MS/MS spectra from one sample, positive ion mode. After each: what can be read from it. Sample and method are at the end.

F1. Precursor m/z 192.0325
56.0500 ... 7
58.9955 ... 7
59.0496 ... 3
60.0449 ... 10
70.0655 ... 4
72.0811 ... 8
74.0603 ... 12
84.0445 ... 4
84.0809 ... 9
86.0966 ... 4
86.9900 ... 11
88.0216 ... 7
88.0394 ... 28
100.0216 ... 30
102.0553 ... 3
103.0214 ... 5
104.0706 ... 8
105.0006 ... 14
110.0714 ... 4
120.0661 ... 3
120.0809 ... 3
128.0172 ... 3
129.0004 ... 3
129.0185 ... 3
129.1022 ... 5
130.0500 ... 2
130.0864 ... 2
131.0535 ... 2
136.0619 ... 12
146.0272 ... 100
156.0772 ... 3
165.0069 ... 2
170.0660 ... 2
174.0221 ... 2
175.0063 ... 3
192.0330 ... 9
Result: Ion C6H10NO4S+, likely [M+H]+ of C6H9NO4S; structure open. Elutes at 21 s.
Fragment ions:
  56.0500 C3H6N+
  58.9955 C2H3S+
  60.0449 C2H6NO+
  70.0655 C4H8N+
  72.0811 C4H10N+
  74.0603 C3H8NO+
  84.0809 C5H10N+
  86.9900 C3H3OS+
  88.0216 C3H6NS+
  88.0394 C3H6NO2+
  100.0216 C4H6NS+ loss of C2H4O4
  103.0214 C4H7OS+ loss of C2H3NO3
  104.0706 C4H10NO2+ loss of C2O2S
  105.0006 C3H5O2S+ loss of C3H5NO2
  146.0272 C5H8NO2S+ loss of CH2O2
  192.0330 C6H10NO4S+ (precursor)
Chance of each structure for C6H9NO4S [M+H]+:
  2-methyl-1,3-thiazolidine-2,4-dicarboxylic acid, CC1(C(=O)O)NC(C(=O)O)CS1: 0.30
  2-(carboxymethyl)-1,3-thiazolidine-4-carboxylic acid, O=C(O)CC1NC(C(=O)O)CS1: 0.12
  thiomorpholine-3,5-dicarboxylic acid, O=C(O)C1CSCC(C(=O)O)N1: 0.09
  thiomorpholine-2,5-dicarboxylic acid, O=C(O)C1CSC(C(=O)O)CN1: 0.05
  other: 0.44

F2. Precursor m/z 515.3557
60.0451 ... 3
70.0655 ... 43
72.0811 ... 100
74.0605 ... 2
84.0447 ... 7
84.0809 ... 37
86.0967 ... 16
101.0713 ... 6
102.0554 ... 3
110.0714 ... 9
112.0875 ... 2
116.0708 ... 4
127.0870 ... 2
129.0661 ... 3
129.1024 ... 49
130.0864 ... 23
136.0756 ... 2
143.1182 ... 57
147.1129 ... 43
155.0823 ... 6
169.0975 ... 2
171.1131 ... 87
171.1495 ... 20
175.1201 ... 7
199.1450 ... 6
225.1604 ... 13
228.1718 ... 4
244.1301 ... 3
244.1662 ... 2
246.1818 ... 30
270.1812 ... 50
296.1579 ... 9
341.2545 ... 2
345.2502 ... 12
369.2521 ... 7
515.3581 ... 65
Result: Ion C24H47N6O6+, likely [M+H]+ of C24H46N6O6; structure open. Class: Polypeptides. Elutes at 34 s.
Fragment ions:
  70.0655 C4H8N+
  72.0811 C4H10N+
  84.0447 C4H6NO+
  84.0809 C5H10N+
  86.0967 C5H12N+
  101.0713 C4H9N2O+
  110.0714 C5H8N3+
  116.0708 C5H10NO2+
  129.1024 C6H13N2O+
  130.0864 C6H12NO2+
  143.1182 C7H15N2O+
  147.1129 C6H15N2O2+
  155.0823 C7H11N2O2+
  171.1131 C8H15N2O2+
  171.1495 C9H19N2O+
  199.1450 C10H19N2O2+
  225.1604 C12H21N2O2+
  228.1718 C11H22N3O2+
  246.1818 C11H24N3O3+
  270.1812 C13H24N3O3+
  296.1579 C9H22N5O6+
  345.2502 C16H33N4O4+
  515.3581 C24H47N6O6+ (precursor)
Chance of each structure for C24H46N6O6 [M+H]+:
  CC(N)C(=O)NC(C(=O)NC(C(=O)NC(C(=O)NC(CCCCN)C(=O)O)C(C)C)C(C)C)C(C)C (in silico): 0.18
  other: 0.82

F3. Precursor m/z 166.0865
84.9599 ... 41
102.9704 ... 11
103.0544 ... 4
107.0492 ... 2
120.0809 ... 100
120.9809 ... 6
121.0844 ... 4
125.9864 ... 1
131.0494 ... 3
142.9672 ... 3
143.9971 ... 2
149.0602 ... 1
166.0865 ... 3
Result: Composition C9H12NO2+; not identified further. Possibly formed in the source. Elutes at 42 s.
Fragment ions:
  103.0544 C8H7+ loss of CH5NO2
  120.0809 C8H10N+ loss of CH2O2
  166.0865 C9H12NO2+ (precursor)

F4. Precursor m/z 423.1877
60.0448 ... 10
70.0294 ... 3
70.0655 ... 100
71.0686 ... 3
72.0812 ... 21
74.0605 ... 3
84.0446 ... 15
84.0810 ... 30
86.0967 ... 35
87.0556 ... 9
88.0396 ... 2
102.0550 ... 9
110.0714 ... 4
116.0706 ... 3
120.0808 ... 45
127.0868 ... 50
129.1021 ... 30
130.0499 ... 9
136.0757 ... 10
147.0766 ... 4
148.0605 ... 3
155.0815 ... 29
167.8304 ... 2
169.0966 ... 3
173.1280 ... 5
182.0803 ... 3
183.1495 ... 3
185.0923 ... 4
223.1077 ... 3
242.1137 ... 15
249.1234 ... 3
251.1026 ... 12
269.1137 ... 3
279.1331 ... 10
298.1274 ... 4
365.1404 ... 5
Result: Ion C19H27N4O7+, likely [M+H]+ of C19H26N4O7; structure open. Elutes at 45 s.
Fragment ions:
  60.0448 C2H6NO+
  70.0655 C4H8N+
  72.0812 C4H10N+
  84.0446 C4H6NO+
  84.0810 C5H10N+
  86.0967 C5H12N+
  87.0556 C3H7N2O+
  102.0550 C4H8NO2+
  110.0714 C5H8N3+
  120.0808 C8H10N+
  127.0868 C6H11N2O+
  129.1021 C6H13N2O+
  130.0499 C5H8NO3+
  136.0757 C8H10NO+
  155.0815 C7H11N2O2+
  173.1280 C8H17N2O2+
  242.1137 C10H16N3O4+
  251.1026 C12H15N2O4+
  279.1331 C14H19N2O4+
Chance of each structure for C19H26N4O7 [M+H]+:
  NCC(=O)N1CCCC1C(=O)NC(CO)C(=O)NC(Cc1ccc(O)cc1)C(=O)O (in silico): 0.13
  NCC(=O)N1CCCC1C(=O)NC(Cc1ccc(O)cc1)C(=O)NC(CO)C(=O)O (in silico): 0.03
  O=C(CNC(=O)C1CCCN1)NC(CO)C(=O)NC(Cc1ccc(O)cc1)C(=O)O (in silico): 0.03
  other: 0.81

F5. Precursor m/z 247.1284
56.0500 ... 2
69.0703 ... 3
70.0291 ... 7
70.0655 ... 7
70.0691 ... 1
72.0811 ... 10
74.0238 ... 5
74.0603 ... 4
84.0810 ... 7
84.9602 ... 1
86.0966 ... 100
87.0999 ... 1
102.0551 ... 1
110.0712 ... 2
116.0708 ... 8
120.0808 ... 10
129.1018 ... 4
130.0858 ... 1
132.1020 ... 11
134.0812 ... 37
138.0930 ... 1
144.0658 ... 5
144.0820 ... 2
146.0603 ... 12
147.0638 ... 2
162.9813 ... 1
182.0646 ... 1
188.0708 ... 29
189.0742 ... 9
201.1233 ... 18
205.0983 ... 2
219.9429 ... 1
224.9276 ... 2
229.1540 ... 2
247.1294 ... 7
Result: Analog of gamma-Glutamyl-2-aminobutyric acid (CCC(NC(=O)CCC(N)C(=O)O)C(=O)O); mass difference +14.0157, +CH2. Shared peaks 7, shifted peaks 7. Formula C10H18N2O5, [M+H]+. The link is tentative. Elutes at 50 s.
Fragment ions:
  69.0703 C5H9+
  70.0291 C3H4NO+
  72.0811 C4H10N+
  74.0238 C2H4NO2+
  74.0603 C3H8NO+
  84.0810 C5H10N+
  86.0966 C5H12N+
  102.0551 C4H8NO2+
  116.0708 C5H10NO2+
  130.0858 C6H12NO2+
  132.1020 C6H14NO2+
  134.0812 C5H12NO3+
  144.0658 C6H10NO3+
  201.1233 C9H17N2O3+ loss of CH2O2
  247.1294 C10H19N2O5+ (precursor)
